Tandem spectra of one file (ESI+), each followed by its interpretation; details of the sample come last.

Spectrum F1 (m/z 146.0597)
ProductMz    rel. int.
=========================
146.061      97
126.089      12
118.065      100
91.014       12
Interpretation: Ion formula C9H8NO+; adduct and structure open. Retention 8.3 min. Collision energy 30.
Annotated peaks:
m/z 146.061 precursor
m/z 118.065 C8H8N+ (loss of CO)

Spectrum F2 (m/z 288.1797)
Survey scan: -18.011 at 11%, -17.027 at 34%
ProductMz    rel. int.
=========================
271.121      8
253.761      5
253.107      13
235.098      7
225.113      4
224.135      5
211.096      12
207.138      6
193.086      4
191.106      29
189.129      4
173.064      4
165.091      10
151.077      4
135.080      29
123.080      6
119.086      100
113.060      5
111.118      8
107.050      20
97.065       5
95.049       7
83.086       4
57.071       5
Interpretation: Ion formula C14H26NO5+; adduct and structure open. Retention 9.0 min. Collision energy 30.
Annotated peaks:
m/z 225.113 C12H17O4+ (loss of C2H9NO)
m/z 207.138 C13H19O2+ (loss of CH7NO3)
m/z 193.086 C11H13O3+ (loss of C3H13NO2)
m/z 151.077 C9H11O2+
m/z 135.080 C9H11O+
m/z 123.080 C8H11O+
m/z 119.086 C9H11+
m/z 113.060 C6H9O2+
m/z 111.118 C8H15+
m/z 107.050 C7H7O+
m/z 97.065 C6H9O+
m/z 95.049 C6H7O+
m/z 83.086 C6H11+
m/z 57.071 C4H9+

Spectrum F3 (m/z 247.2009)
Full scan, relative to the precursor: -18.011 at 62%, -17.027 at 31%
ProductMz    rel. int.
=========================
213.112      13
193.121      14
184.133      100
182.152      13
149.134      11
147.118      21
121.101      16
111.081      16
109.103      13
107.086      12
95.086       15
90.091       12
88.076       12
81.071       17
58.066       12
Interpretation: Ion formula C12H27N2O3+; adduct and structure open. Another ion of the same compound would help confirm this. Retention 9.4 min. Collision energy 30.
Annotated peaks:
m/z 184.133 C10H18NO2+ (loss of C2H9NO)
m/z 149.134 C11H17+ (loss of CH10N2O3)
m/z 147.118 C11H15+
m/z 121.101 C9H13+
m/z 111.081 C7H11O+
m/z 109.103 C8H13+
m/z 107.086 C8H11+
m/z 95.086 C7H11+
m/z 90.091 C4H12NO+
m/z 88.076 C4H10NO+
m/z 81.071 C6H9+
m/z 58.066 C3H8N+

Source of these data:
Organism or sample type: Homo sapiens
Acquired on: Agilent 6545 QTOF
Sample metadata: extract: 80% methanol; strain: MDA-MB-231; material: breast cancer cells; genotype: control (empty vector); chromatography: Reversed phase; Agilent InfityLab Poroshell 120 SB-C18 (100 x 2.1mm, 2.7um)
Project: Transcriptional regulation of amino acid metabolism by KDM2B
